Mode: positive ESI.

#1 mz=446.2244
strong (>30%): 74.0600 [C3H8NO+] 116.0706 [C5H10NO2+] 119.0815 [C4H11N2O2+] 230.1133 [C9H16N3O4+] 331.1607 [C13H23N4O6+] 428.2131 [C18H30N5O7+ loss of H2O] 446.2225 [precursor]
medium (5-30%): 56.0498 [C3H6N+] 70.0651 [C4H8N+] 84.0443 [C4H6NO+] 195.0763 [C9H11N2O3+] 199.1074 [C9H15N2O3+] 213.0865 [C9H13N2O4+] 217.1181 [C9H17N2O4+]
Result: Ion C18H32N5O8+, likely [M+H]+ of C18H31N5O8; structure open. tR 87 s.
Ranked candidates for C18H31N5O8 [M+H]+: 18% CC(O)C(N)C(=O)NC(CCC(N)=O)C(=O)NC(C(=O)N1CCCC1C(=O)O)C(C)O (in silico) | 82% not listed

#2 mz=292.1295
strong (>30%): 84.0443 [C4H6NO+] 107.0491 [C7H7O+] 136.0757 [C8H10NO+] 247.1076 [C13H15N2O3+ loss of CH3NO] 275.1023 [C14H15N2O4+ loss of NH3]
medium (5-30%): 119.0492 [C8H7O+] 202.0860 [C12H12NO2+ loss of C2H6N2O2] 292.1287 [precursor]
weak (<5%): 70.0651 86.0962 91.0542 [C7H7+] 125.0708 153.0663 159.0918 [C10H11N2+]
Result: Ion formula C14H18N3O4+; adduct and structure open. tR 82 s.
Ranked candidates for C14H17N3O4 [M+H]+: 12% NC(=O)CCC1NC(=O)C(Cc2ccc(O)cc2)NC1=O (in silico) | 88% not listed

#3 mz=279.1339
strong (>30%): 70.0652 [C4H8N+]
medium (5-30%): 116.0706 [C5H10NO2+] 136.0756 [C8H10NO+] 279.1335 [precursor]
weak (<5%): 56.0497 84.0444 91.0542 104.0527 107.0491 119.0493 133.0318 149.0234 150.0584
Result: Ion C14H19N2O4+, likely [M+H]+ of C14H18N2O4; structure open. Class: Carboxylic acids and derivatives. tR 85 s.
Ranked candidates for C14H18N2O4 [M+H]+: 30% tyrosyl-proline, NC(Cc1ccc(O)cc1)C(=O)N1CCCC1C(=O)O | 12% prolyltyrosine, O=C(O)C(Cc1ccc(O)cc1)NC(=O)C1CCCN1 | 58% not listed

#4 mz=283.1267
strong (>30%): 283.1263 [precursor]
medium (5-30%): 56.0498 [C3H6N+] 74.0600 [C3H8NO+] 136.0758 [C8H10NO+] 152.0314 [C5H7NNaO3+] 165.0549 [C9H9O3+] 170.0425 [C5H9NNaO4+] 182.0812 [C9H12NO3+]
weak (<5%): 70.0653 [C4H8N+] 84.0444 [C4H6NO+] 110.0710 123.0440 [C7H7O2+] 237.1229 265.1156 [C11H18N2NaO4+ loss of H2O]
Result: Ion formula C11H20N2NaO5+; adduct and structure open. This ion alone may not settle the call. tR 70 s.

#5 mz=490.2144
strong (>30%): 70.0651 [C4H8N+] 203.1025 [C8H15N2O4+] 490.2139 [precursor]
medium (5-30%): 74.0600 [C3H8NO+] 129.0658 [C5H9N2O2+] 171.0762 [C7H11N2O3+] 189.0869 [C7H13N2O4+] 217.0817 [C8H13N2O5+] 274.1395 [C11H20N3O5+]
weak (<5%): 84.0444 141.1023 [C7H13N2O+] 145.0971 169.0973 472.2029
Result: Ion C19H32N5O10+, likely [M+H]+ of C19H31N5O10; structure open. tR 67 s.

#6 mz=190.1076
strong (>30%): 86.0964 [C5H12N+] 87.0997 144.1019 [C7H14NO2+ loss of CH2O2]
medium (5-30%): 56.0497 [C3H6N+] 71.0492 [C4H7O+] 74.0600 [C3H8NO+] 85.0647 [C5H9O+] 88.0393 [C3H6NO2+] 98.0964 [C6H12N+ loss of C2H4O4] 102.0549 [C4H8NO2+ loss of C4H8O2] 103.0542 107.0492 [C7H7O+ loss of CH9NO3] 120.0655 [C4H10NO3+ loss of C4H6O]
weak (<5%): 131.0490
Result: Ion formula C8H16NO4+; adduct and structure open. tR 79 s.

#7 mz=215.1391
strong (>30%): 70.0652 [C4H8N+ pyrrolinium (proline/pyrrolidine immonium)] 116.0706 [C5H10NO2+ from *NC(C(=O)O)C(C)C]
medium (5-30%): 72.0808 [C4H10N+ valine immonium] 86.0964 [C5H12N+] 215.1388 [precursor]
weak (<5%): 55.0545 [C4H7+] 84.0445 [C4H6NO+] 130.0499 169.1337 [C9H17N2O+ loss of CH2O2]
Result: Level 2: H-Pro-Val-OH | C10H18N2O3 | [M+H]+ | CC(C)C(NC(=O)C1CCCN1)C(=O)O. tR 67 s.

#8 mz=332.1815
strong (>30%): 72.0807 [C4H10N+] 86.0963 [C5H12N+] 199.1439 [C10H19N2O2+]
medium (5-30%): 55.0545 [C4H7+] 84.0443 [C4H6NO+] 102.0549 [C4H8NO2+] 171.1489 [C9H19N2O+] 201.0867 [C8H13N2O4+] 215.1388 [C10H19N2O3+] 243.1335 [C11H19N2O4+ loss of C3H7NO2] 332.1811 [precursor]
weak (<5%): 90.0549 [C3H8NO2+] 148.0604 [C5H10NO4+] 157.1335 [C8H17N2O+]
Result: Ion C14H26N3O6+, likely [M+H]+ of C14H25N3O6; structure open. tR 76 s.
Ranked candidates for C14H25N3O6 [M+H]+: 16% Val-Val-Asp, CC(C)C(N)C(=O)NC(C(=O)NC(CC(=O)O)C(=O)O)C(C)C | 84% not listed

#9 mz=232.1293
strong (>30%): 72.0808 [C4H10N+] 87.0553 [C3H7N2O+] 127.0866 [C6H11N2O+] 152.0705 [C8H10NO2+ loss of CH8N2O2] 173.0920 [C7H13N2O3+ loss of C2H5NO] 198.0760 215.1022 [C9H15N2O4+ loss of NH3]
medium (5-30%): 55.0545 [C4H7+] 86.0965 [C5H12N+] 98.0237 [C4H4NO2+] 99.0916 [C5H11N2+] 110.0236 [C5H4NO2+] 118.0862 [C5H12NO2+] 186.1238 [C8H16N3O2+ loss of CH2O2]
Result: Ion C9H18N3O4+, likely [M+H]+ of C9H17N3O4; structure open. Class: Carboxylic acids and derivatives. tR 66 s.
Ranked candidates for C9H17N3O4 [M+H]+: 32% Asn-Val, CC(C)C(NC(=O)C(N)CC(N)=O)C(=O)O | 68% not listed

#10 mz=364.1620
strong (>30%): 70.0651 [C4H8N+] 110.0712 [C5H8N3+] 156.0767 [C6H10N3O2+] 181.0970 [C9H13N2O2+] 364.1606 [precursor]
medium (5-30%): 84.0443 [C4H6NO+] 209.0916 [C10H13N2O3+]
weak (<5%): 74.0599 86.0963 95.0604 [C5H7N2+] 152.0566 [C5H6N5O+] 191.0815 235.1199 249.0897
Result: Ion C16H22N5O5+, likely [M+H]+ of C16H21N5O5; structure open. Class: Polypeptides. tR 69 s.
Ranked candidates: 17% O=C1CCC(C(=O)N2CCCC2C(=O)NC(Cc2cnc[nH]2)C(=O)O)N1 as [M+H]+ (in silico) | 8% NC(CCC(=O)O)C(=O)N1CCCC1C(=O)NC(Cc1cnc[nH]1)C(=O)O as [M+H-H2O]+ | 3% O=C1CCC(C(=O)NC(CC2C=NC=N2)C(=O)N2CCCC2C(=O)O)N1 as [M+H]+ | 72% not listed

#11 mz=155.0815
strong (>30%): 70.0652 [C4H8N+ loss of C3H3NO2] 155.0814 [precursor]
medium (5-30%): 82.0651 [C5H8N+ loss of C2H3NO2] 99.0917 [C5H11N2+ loss of C2O2] 127.0866 [C6H11N2O+ loss of CO]
weak (<5%): 72.9371 84.0807 [C5H10N+ loss of C2HNO2] 85.0397 [C3H5N2O+ loss of C4H6O] 90.9477 109.0761 [C6H9N2+ loss of CH2O2] 113.9637 128.0707 [C6H10NO2+ loss of HCN] 131.9743 137.0709 [C7H9N2O+ loss of H2O]
Result: Ion formula C7H11N2O2+; adduct and structure open. Class: Carboxylic acids and derivatives. tR 72 s.

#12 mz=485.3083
strong (>30%): 70.0651 [C4H8N+] 86.0964 [C5H12N+] 485.3077 [precursor]
medium (5-30%): 84.0808 [C5H10N+] 129.1022 [C6H13N2O+] 130.0862 [C6H12NO2+] 131.1178 [C6H15N2O+] 147.1127 [C6H15N2O2+] 226.1545 [C11H20N3O2+] 244.1653 [C11H22N3O3+]
weak (<5%): 69.0700 [C5H9+] 84.0443 [C4H6NO+] 166.0861 [C9H12NO2+] 225.1230 [C11H17N2O3+]
Result: Ion C22H41N6O6+, likely [M+H]+ of C22H40N6O6; structure open. tR 65 s.
Ranked candidates for C22H40N6O6 [M+H]+: 17% CCC(C)C(N)C(=O)NC(CCC(N)=O)C(=O)N1CCCC1C(=O)NC(CCCCN)C(=O)O (in silico) | 3% CC(C)CC(N)C(=O)NC(CCC(N)=O)C(=O)N1CCCC1C(=O)NC(CCCCN)C(=O)O (in silico) | 80% not listed

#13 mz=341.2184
strong (>30%): 70.0651 [C4H8N+ pyrrolinium (proline/pyrrolidine immonium)] 244.1651 [C11H22N3O3+ from *N1CCCC1C(=O)NC(CCCCN)C(=O)O] 341.2179 [precursor]
medium (5-30%): 84.0808 [C5H10N+] 98.0600 [C5H8NO+ from *C(=O)C1CCCN1] 126.0549 [C6H8NO2+] 129.1021 [C6H13N2O+] 130.0864 [C6H12NO2+ from *C(CCCCN)C(=O)O] 147.1128 [C6H15N2O2+ from *NC(CCCCN)C(=O)O] 226.1548 [C11H20N3O2+]
weak (<5%): 101.1072 [C5H13N2+] 110.0714 [C5H8N3+] 127.0863 213.1235 [C10H17N2O3+]
Result: Level 2: prolylprolyllysine | C16H28N4O4 | [M+H]+ | C1CNC(C(=O)N2CCCC2C(=O)NC(CCCCN)C(=O)O)C1. tR 78 s.

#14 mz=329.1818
strong (>30%): 70.0651 [C4H8N+] 230.1132 [C9H16N3O4+ loss of C5H9NO] 329.1813 [precursor]
medium (5-30%): 72.0807 [C4H10N+] 133.0606 [C4H9N2O3+] 169.1334 [C9H17N2O+] 197.1284 [C10H17N2O2+] 213.0867 [C9H13N2O4+]
weak (<5%): 55.0545 87.0553 98.0599 116.0705 312.1548
Result: Ion formula C14H25N4O5+; adduct and structure open. tR 66 s.

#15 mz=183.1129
strong (>30%): 72.0808 [C4H10N+] 84.0443 [C4H6NO+ loss of C5H9NO] 138.0914 [C8H12NO+ loss of CH3NO] 183.1127 [precursor]
medium (5-30%): 55.0545 [C4H7+] 86.0963 [C5H12N+ loss of C4H3NO2] 97.0759 [C5H9N2+ loss of C4H6O2] 110.0965 [C7H12N+ loss of C2H3NO2] 113.9637 131.9741 155.1179 [C8H15N2O+ loss of CO]
weak (<5%): 110.0713 129.0660 137.0794
Result: Ion formula C9H15N2O2+; adduct and structure open. Class: Carboxylic acids and derivatives. Possibly formed in the source. tR 67 s.

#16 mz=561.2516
strong (>30%): 70.0652 [C4H8N+] 217.1181 [C9H17N2O4+] 561.2504 [precursor]
medium (5-30%): 84.0444 [C4H6NO+] 102.0549 [C4H8NO2+] 141.0658 [C6H9N2O2+] 159.0762 [C6H11N2O3+] 187.0712 [C7H11N2O4+] 198.0872 [C8H12N3O3+]
weak (<5%): 60.0446 [C2H6NO+] 130.0500 [C5H8NO3+] 131.0816 [C5H11N2O2+] 153.0657 170.0449
Result: Ion formula C22H37N6O11+; adduct and structure open. tR 67 s.

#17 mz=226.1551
strong (>30%): 125.0709 [C6H9N2O+] 209.1284 [C11H17N2O2+ loss of NH3] 226.1548 [precursor]
medium (5-30%): 70.0651 [C4H8N+] 84.0807 [C5H10N+] 154.0735 181.1334 [C10H17N2O+ loss of CH3NO]
weak (<5%): 84.0442 98.0598 110.0715 112.0758 129.1022 153.0658
Result: Ion C11H20N3O2+, likely [M+H]+ of C11H19N3O2; structure open. Class: Carboxylic acids and derivatives. tR 66 s.
Ranked candidates for C11H19N3O2 [M+H]+: 30% NCCCCC1NC(=O)C2CCCN2C1=O | 70% not listed

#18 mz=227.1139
strong (>30%): 70.0652 [C4H8N+] 110.0713 [C5H8N3+]
medium (5-30%): 83.0603 [C4H7N2+] 84.0443 [C4H6NO+] 181.0963 209.0939 227.1162 [precursor]
weak (<5%): 84.0807 86.0963 [C5H12N+] 93.0448 [C5H5N2+] 116.0707 138.0662 156.0769 209.1094
Result: Ion C9H15N4O3+, likely [M+H]+ of C9H14N4O3; structure open. tR 70 s.

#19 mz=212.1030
strong (>30%): 125.0709 [C6H9N2O+ loss of C3H5NO2] 195.0763 [C9H11N2O3+ loss of NH3]
medium (5-30%): 153.0657 [C7H9N2O2+ loss of C2H5NO]
weak (<5%): 70.0651 [C4H8N+] 212.1043 [precursor]
Result: Ion C9H14N3O3+, likely [M+H]+ of C9H13N3O3; structure open. tR 68 s.
Ranked candidates for C9H13N3O3 [M+H]+: 12% NC(=O)CC1NC(=O)C2CCCN2C1=O (in silico) | 88% not listed

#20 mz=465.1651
strong (>30%): 56.0497 [C3H6N+] 127.0865 [C6H11N2O+]
medium (5-30%): 70.0651 [C4H8N+] 72.0808 [C4H10N+] 74.0600 [C3H8NO+] 84.0445 [C4H6NO+] 134.0447 [C4H8NO4+] 175.0902 [C7H15N2OS+] 181.0970 [C9H13N2O2+] 199.1074 [C9H15N2O3+] 245.0761 [C9H13N2O6+] 263.0835 [C4H15N4O9+] 332.1272 [C13H22N3O5S+] 350.1378 [C13H24N3O6S+]
Result: Ion C17H29N4O9S+, likely [M+H]+ of C17H28N4O9S; structure open. tR 79 s.
Ranked candidates for C17H28N4O9S [M+H]+: 11% CSCCC(NC(=O)C(C)N)C(=O)NC(CCC(=O)O)C(=O)NC(CC(=O)O)C(=O)O (in silico) | 89% not listed

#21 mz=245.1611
strong (>30%): 181.0970 [C9H13N2O2+ loss of CH8N2O]
medium (5-30%): 70.0651 [C4H8N+] 125.0709 [C6H9N2O+] 245.1610 [precursor]
weak (<5%): 84.0443 112.0869 115.0866 116.0706 [C5H10NO2+] 153.1021 [C8H13N2O+ loss of C2H8N2O2] 158.0924 [C6H12N3O2+ loss of C4H9NO] 175.1189 186.1124 227.0847 228.1342
Result: Ion C10H21N4O3+, likely [M+H]+ of C10H20N4O3; structure open. tR 86 s.

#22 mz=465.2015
strong (>30%): 56.0497 [C3H6N+] 465.2010 [precursor]
medium (5-30%): 70.0651 [C4H8N+] 74.0600 [C3H8NO+] 116.0706 [C5H10NO2+] 120.0477 [C4H10NOS+] 125.0709 [C6H9N2O+] 130.0863 [C6H12NO2+] 171.0764 [C7H11N2O3+] 181.0969 [C9H13N2O2+] 185.0918 [C8H13N2O3+] 199.1076 [C9H15N2O3+] 263.1057 [C10H19N2O4S+] 350.1377 [C13H24N3O6S+]
Result: Ion C18H33N4O8S+, likely [M+H]+ of C18H32N4O8S; structure open. tR 85 s.
Ranked candidates for C18H32N4O8S [M+H]+: 13% CC(O)C(N)C(=O)NC(C(=O)NC(CCS(C)=O)C(=O)N1CCCC1C(=O)O)C(C)O (in silico) | 87% not listed

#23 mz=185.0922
strong (>30%): 70.0652 [C4H8N+] 185.0920 [precursor]
medium (5-30%): 60.0446 [C2H6NO+] 86.0964 [C5H12N+ loss of C3HNO3] 98.0600 [C5H8NO+ loss of C3H5NO2] 125.0710 [C6H9N2O+ loss of C2H4O2] 137.0709 [C7H9N2O+ loss of CH4O2] 139.0864 [C7H11N2O+ loss of CH2O2] 157.0971 [C7H13N2O2+ loss of CO] 167.0814 [C8H11N2O2+ loss of H2O]
weak (<5%): 70.0288 97.0760 110.0711 117.9794
Result: Ion formula C8H13N2O3+; adduct and structure open. tR 69 s.
Ranked candidates for C8H12N2O3 [M+H]+: 47% O=C1NC(CO)C(=O)N2CCCC12 | 53% not listed

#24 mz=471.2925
strong (>30%): 70.0651 [C4H8N+] 129.1021 [C6H13N2O+] 147.0763 [C5H11N2O3+] 244.1288 [C10H18N3O4+] 471.2920 [precursor]
medium (5-30%): 84.0807 [C5H10N+] 130.0497 [C5H8NO3+] 215.1389 [C10H19N2O3+] 227.1021 [C10H15N2O4+]
weak (<5%): 72.0807 83.0603 84.0443 [C4H6NO+] 101.0710 239.1500 [C11H19N4O2+]
Result: Ion formula C21H39N6O6+; adduct and structure open. tR 65 s.

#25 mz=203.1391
strong (>30%): 86.0964 [C5H12N+]
medium (5-30%): 69.0699 [C5H9+] 130.0650 157.0760
weak (<5%): 70.0651 203.1389 [precursor]
Result: Ion C9H19N2O3+, likely [M+H]+ of C9H18N2O3; structure open. tR 68 s.
Ranked candidates for C9H18N2O3 [M+H]+: 24% Ala-Ile, CCC(C)C(NC(=O)C(C)N)C(=O)O | 4% Ala-Leu, CC(C)CC(NC(=O)C(C)N)C(=O)O | 72% not listed

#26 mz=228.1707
strong (>30%): 70.0652 [C4H8N+] 84.0807 [C5H10N+] 127.0866 [C6H11N2O+] 211.1440 [C11H19N2O2+ loss of NH3] 228.1704 [precursor]
medium (5-30%): 72.0807 [C4H10N+] 86.0964 [C5H12N+] 99.0916 [C5H11N2+] 110.0712 [C5H8N3+] 111.0747 129.1021 [C6H13N2O+ loss of C5H9NO] 138.1278 [C9H16N+ loss of C2H6N2O2] 183.1490 [C10H19N2O+ loss of CH3NO] 210.0937
Result: Ion C11H22N3O2+, likely [M+H]+ of C11H21N3O2; structure open. tR 71 s.
Ranked candidates for C11H21N3O2 [M+H]+: 10% CC(C)CC1NC(=O)C(CCCN)NC1=O (in silico) | 4% 3-(4-aminobutyl)-6-propan-2-ylpiperazine-2,5-dione, CC(C)C1NC(=O)C(CCCCN)NC1=O (in silico) | 86% not listed

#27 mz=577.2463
strong (>30%): 72.0808 [C4H10N+] 577.2455 [precursor]
medium (5-30%): 74.0600 [C3H8NO+] 84.0443 [C4H6NO+] 129.0657 [C5H9N2O2+] 133.0606 [C4H9N2O3+] 171.0764 [C7H11N2O3+] 187.1076 [C8H15N2O3+] 189.0869 [C7H13N2O4+] 201.1229 [C9H17N2O3+] 217.0818 [C8H13N2O5+] 227.0659 [C9H11N2O5+] 244.0926 [C9H14N3O5+] 445.1934 [C18H29N4O9+]
Result: Ion C22H37N6O12+, likely [M+H]+ of C22H36N6O12; structure open. tR 66 s.
Ranked candidates for C22H36N6O12 [M+H]+: 10% CC(C)C(NC(=O)C(CC(=O)O)NC(=O)C(N)C(C)O)C(=O)NC(CCC(=O)O)C(=O)NC(CC(N)=O)C(=O)O (in silico) | 90% not listed

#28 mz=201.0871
strong (>30%): 84.0444 [C4H6NO+] 90.0550 [C3H8NO2+]
medium (5-30%): 72.0808 [C4H10N+] 84.0807 86.0964 [C5H12N+] 155.0814 [C7H11N2O2+ loss of CH2O2] 173.1284 201.0868 [precursor]
weak (<5%): 56.0497 [C3H6N+] 60.0445 69.0698 [C5H9+] 74.0601 110.0601 [C6H8NO+ loss of C2H5NO3] 156.1020
Result: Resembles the [M+H]+ spectrum of Pyroglutamylvaline (CC(C)C(NC(=O)C1CCC(=O)N1)C(=O)O, m/z 229.1183); the precursor differs by -C2H4. Likely C8H12N2O4, observed as [M+H]+. The formula is firmer than the structure. tR 69 s.

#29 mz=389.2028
strong (>30%): 84.0444 [C4H6NO+] 86.0964 [C5H12N+] 130.0499 [C5H8NO3+] 147.0764 [C5H11N2O3+] 389.2021 [precursor]
medium (5-30%): 84.0808 [C5H10N+] 101.0711 [C4H9N2O+] 102.0549 [C4H8NO2+] 129.0659 [C5H9N2O2+] 129.1021 [C6H13N2O+] 215.1390 [C10H19N2O3+] 241.0818 [C10H13N2O5+] 243.1340 [C11H19N2O4+] 258.1083 [C10H16N3O5+]
Result: Ion C16H29N4O7+, likely [M+H]+ of C16H28N4O7; structure open. tR 70 s.
Ranked candidates for C16H28N4O7 [M+H]+: 9% Leu-Glu-Gln, CC(C)CC(N)C(=O)NC(CCC(=O)O)C(=O)NC(CCC(N)=O)C(=O)O | 6% Ile-Glu-Gln, CCC(C)C(N)C(=O)NC(CCC(=O)O)C(=O)NC(CCC(N)=O)C(=O)O | 85% not listed

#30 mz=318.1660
strong (>30%): 72.0808 [C4H10N+] 86.0964 [C5H12N+]
medium (5-30%): 70.0651 [C4H8N+] 84.0444 [C4H6NO+] 84.0807 [C5H10N+] 90.0549 [C3H8NO2+] 102.0548 [C4H8NO2+] 187.0714 [C7H11N2O4+] 201.0867 [C8H13N2O4+] 201.1231 [C9H17N2O3+] 205.0819 [C7H13N2O5+] 229.1181 [C10H17N2O4+ loss of C3H7NO2] 243.1337 [C11H19N2O4+ loss of C2H5NO2] 318.1669 [precursor]
Result: Ion C13H24N3O6+, likely [M+H]+ of C13H23N3O6; structure open. tR 73 s.

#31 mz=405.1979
strong (>30%): 70.0652 [C4H8N+] 217.1181 [C9H17N2O4+]
medium (5-30%): 72.0808 [C4H10N+] 116.0705 [C5H10NO2+] 387.1860 [C16H27N4O7+ loss of H2O] 405.1969 [precursor]
weak (<5%): 60.0446 [C2H6NO+] 74.0601 [C3H8NO+] 86.0964 98.0600 [C5H8NO+] 143.0816 161.0914 189.0871 199.1071
Result: Ion C16H29N4O8+, likely [M+H]+ of C16H28N4O8; structure open. Class: Polypeptides. tR 65 s.
Ranked candidates for C16H28N4O8 [M+H]+: 18% CC(O)C(NC(=O)C1CCCN1C(=O)C(NC(=O)C(N)CO)C(C)O)C(=O)O (in silico) | 82% not listed

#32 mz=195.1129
strong (>30%): 125.0710 [C6H9N2O+ loss of C4H6O] 195.1129 [precursor]
medium (5-30%): 70.0652 [C4H8N+] 98.0601 [C5H8NO+ loss of C5H7NO] 153.0660 [C7H9N2O2+ loss of C3H6] 167.1180 [C9H15N2O+ loss of CO]
weak (<5%): 122.0968 149.0798
Result: Ion formula C10H15N2O2+; adduct and structure open. Class: Carboxylic acids and derivatives. tR 71 s.

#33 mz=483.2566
strong (>30%): 84.0808 [C5H10N+] 129.1023 [C6H13N2O+] 483.2562 [precursor]
medium (5-30%): 70.0652 [C4H8N+] 84.0444 [C4H6NO+] 116.0708 [C5H10NO2+] 129.0660 [C5H9N2O2+] 240.1341 [C11H18N3O3+]
weak (<5%): 101.1072 195.0769 212.1032 222.1238 240.0972 244.1655
Result: Ion formula C21H35N6O7+; adduct and structure open. tR 82 s.

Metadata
Organism or sample type: Pseudomonas aeruginosa
Mass spectrometer: Q Exactive
Sample metadata: material: culture; strain: isolate VVP3; medium: Lysogeny Broth (LB); extract: methanol; health: cystic fibrosis clinical isolate
Dataset: P aeruginosa specialized metabolome
MassIVE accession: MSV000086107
